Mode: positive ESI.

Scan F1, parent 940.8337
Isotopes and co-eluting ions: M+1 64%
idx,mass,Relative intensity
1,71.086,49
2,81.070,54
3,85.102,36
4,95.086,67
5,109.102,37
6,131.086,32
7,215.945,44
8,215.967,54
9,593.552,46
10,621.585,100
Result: Level 3: TG 57:5 | C60H106O6 | [M+NH4]+. Retention 15.5 min.
Assigned peaks: 621.585 = C40H77O4+; 593.552 = C38H73O4+; 131.086 = C10H11+; 109.102 = C8H13+; 95.086 = C7H11+; 85.102 = C6H13+; 81.070 = C6H9+; 71.086 = C5H11+

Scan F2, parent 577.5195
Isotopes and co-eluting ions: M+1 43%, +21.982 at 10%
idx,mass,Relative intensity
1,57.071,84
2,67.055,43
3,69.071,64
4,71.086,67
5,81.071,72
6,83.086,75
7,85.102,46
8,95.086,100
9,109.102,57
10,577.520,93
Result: Composition C37H69O4+; not identified further. Estimated probability 1.00. Retention 15.5 min.
Assigned peaks: 577.520 = C37H69O4+ (precursor); 109.102 = C8H13+; 95.086 = C7H11+; 85.102 = C6H13+; 83.086 = C6H11+; 81.071 = C6H9+; 71.086 = C5H11+; 69.071 = C5H9+; 67.055 = C5H7+; 57.071 = C4H9+

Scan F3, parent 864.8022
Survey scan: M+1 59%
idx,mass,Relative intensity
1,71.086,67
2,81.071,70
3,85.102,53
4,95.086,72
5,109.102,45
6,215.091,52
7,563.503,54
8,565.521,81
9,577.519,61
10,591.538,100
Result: [M+NH4]+ of TG 51:1, C54H102O6 (rule-based lipid annotation). Retention 15.6 min.
Assigned peaks: 591.538 = C38H71O4+; 577.519 = C37H69O4+; 565.521 = C36H69O4+; 109.102 = C8H13+; 95.086 = C7H11+; 85.102 = C6H13+; 81.071 = C6H9+; 71.086 = C5H11+

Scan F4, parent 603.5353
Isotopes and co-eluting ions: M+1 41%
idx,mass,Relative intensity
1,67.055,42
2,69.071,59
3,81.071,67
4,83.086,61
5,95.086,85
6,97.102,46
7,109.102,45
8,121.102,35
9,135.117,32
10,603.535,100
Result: Composition C39H71O4+; not identified further. Likely class: Glycerolipids. Estimated probability 1.00. Retention 15.6 min.
Assigned peaks: 603.535 = C39H71O4+ (precursor); 135.117 = C10H15+; 121.102 = C9H13+; 109.102 = C8H13+; 97.102 = C7H13+; 95.086 = C7H11+; 83.086 = C6H11+; 81.071 = C6H9+; 69.071 = C5H9+; 67.055 = C5H7+

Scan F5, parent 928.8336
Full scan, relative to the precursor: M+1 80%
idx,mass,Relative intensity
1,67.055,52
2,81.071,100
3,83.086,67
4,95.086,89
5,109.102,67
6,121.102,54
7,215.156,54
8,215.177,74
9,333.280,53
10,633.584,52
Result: Likely formula C59H106O6 ([M+NH4]+, ion C59H110NO6+). Estimated probability 0.94. Retention 15.5 min.
Assigned peaks: 633.584 = C41H77O4+; 333.280 = C22H37O2+; 121.102 = C9H13+; 109.102 = C8H13+; 95.086 = C7H11+; 83.086 = C6H11+; 81.071 = C6H9+; 67.055 = C5H7+

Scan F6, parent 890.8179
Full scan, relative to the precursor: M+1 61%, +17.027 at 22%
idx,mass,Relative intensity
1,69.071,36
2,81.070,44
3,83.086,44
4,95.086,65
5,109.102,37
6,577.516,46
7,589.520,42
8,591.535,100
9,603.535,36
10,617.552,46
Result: Level 3: TG 53:2 | C56H104O6 | [M+NH4]+. Retention 15.6 min.
Assigned peaks: 617.552 = C40H73O4+; 591.535 = C38H71O4+; 589.520 = C38H69O4+; 109.102 = C8H13+; 95.086 = C7H11+; 83.086 = C6H11+; 81.070 = C6H9+; 69.071 = C5H9+

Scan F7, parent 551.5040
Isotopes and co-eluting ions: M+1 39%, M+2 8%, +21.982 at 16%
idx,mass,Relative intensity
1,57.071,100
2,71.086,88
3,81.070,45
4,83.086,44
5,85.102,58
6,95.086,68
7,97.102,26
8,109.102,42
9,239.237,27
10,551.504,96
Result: Composition C35H67O4+; not identified further. Estimated probability 1.00. Retention 15.4 min.
Assigned peaks: 551.504 = C35H67O4+ (precursor); 239.237 = C16H31O+; 109.102 = C8H13+; 97.102 = C7H13+; 95.086 = C7H11+; 85.102 = C6H13+; 83.086 = C6H11+; 81.070 = C6H9+; 71.086 = C5H11+; 57.071 = C4H9+

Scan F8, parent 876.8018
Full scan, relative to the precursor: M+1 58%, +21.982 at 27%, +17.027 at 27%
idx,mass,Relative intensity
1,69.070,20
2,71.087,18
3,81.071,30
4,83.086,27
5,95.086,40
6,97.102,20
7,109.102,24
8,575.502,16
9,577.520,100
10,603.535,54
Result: Level 3: TG 52:2 | C55H102O6 | [M+NH4]+. Retention 15.6 min.
Assigned peaks: 603.535 = C39H71O4+; 577.520 = C37H69O4+; 109.102 = C8H13+; 97.102 = C7H13+; 95.086 = C7H11+; 83.086 = C6H11+; 81.071 = C6H9+; 71.087 = C5H11+; 69.070 = C5H9+

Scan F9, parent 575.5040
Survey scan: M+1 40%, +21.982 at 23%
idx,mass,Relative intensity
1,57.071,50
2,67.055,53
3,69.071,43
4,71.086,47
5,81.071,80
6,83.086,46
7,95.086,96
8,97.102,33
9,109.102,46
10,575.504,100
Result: Likely formula C37H68O5 ([M+H-H2O]+, ion C37H67O4+). Likely class: Glycerolipids. Estimated probability 0.95. Retention 15.5 min.
Assigned peaks: 575.504 = C37H67O4+ (precursor); 109.102 = C8H13+; 97.102 = C7H13+; 95.086 = C7H11+; 83.086 = C6H11+; 81.071 = C6H9+; 71.086 = C5H11+; 69.071 = C5H9+; 67.055 = C5H7+; 57.071 = C4H9+

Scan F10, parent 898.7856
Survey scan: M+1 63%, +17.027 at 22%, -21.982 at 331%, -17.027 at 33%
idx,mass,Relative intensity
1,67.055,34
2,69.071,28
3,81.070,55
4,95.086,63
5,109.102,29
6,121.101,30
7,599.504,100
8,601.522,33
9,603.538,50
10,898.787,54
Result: Likely formula C57H100O6 ([M+NH4]+, ion C57H104NO6+). Estimated probability 0.98. Retention 15.5 min.
Assigned peaks: 898.787 = C57H104NO6+ (precursor); 603.538 = C39H71O4+; 601.522 = C39H69O4+; 599.504 = C39H67O4+; 121.101 = C9H13+; 109.102 = C8H13+; 95.086 = C7H11+; 81.070 = C6H9+; 69.071 = C5H9+; 67.055 = C5H7+

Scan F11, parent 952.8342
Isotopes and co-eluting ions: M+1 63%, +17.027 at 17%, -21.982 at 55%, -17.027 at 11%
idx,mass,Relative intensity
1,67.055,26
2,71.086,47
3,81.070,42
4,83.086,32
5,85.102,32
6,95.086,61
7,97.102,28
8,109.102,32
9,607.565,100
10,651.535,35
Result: Lipid: TG 58:6 (C61H106O6, [M+NH4]+). Retention 15.4 min.
Assigned peaks: 651.535 = C43H71O4+; 109.102 = C8H13+; 97.102 = C7H13+; 95.086 = C7H11+; 85.102 = C6H13+; 83.086 = C6H11+; 81.070 = C6H9+; 71.086 = C5H11+; 67.055 = C5H7+

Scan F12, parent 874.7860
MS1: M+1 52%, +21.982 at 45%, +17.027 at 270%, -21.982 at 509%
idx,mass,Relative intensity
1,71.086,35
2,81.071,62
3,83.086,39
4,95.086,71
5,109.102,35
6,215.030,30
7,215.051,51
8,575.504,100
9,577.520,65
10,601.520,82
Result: [M+NH4]+ of TG 52:3, C55H100O6 (rule-based lipid annotation). Retention 15.6 min.
Assigned peaks: 601.520 = C39H69O4+; 577.520 = C37H69O4+; 575.504 = C37H67O4+; 109.102 = C8H13+; 95.086 = C7H11+; 83.086 = C6H11+; 81.071 = C6H9+; 71.086 = C5H11+

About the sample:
Sample origin: Danio rerio
Instrument: Thermo Q Exactive HF-X Orbitrap
Genotype: tango2 mutant
Time: 4 weeks
Material: muscle
Method: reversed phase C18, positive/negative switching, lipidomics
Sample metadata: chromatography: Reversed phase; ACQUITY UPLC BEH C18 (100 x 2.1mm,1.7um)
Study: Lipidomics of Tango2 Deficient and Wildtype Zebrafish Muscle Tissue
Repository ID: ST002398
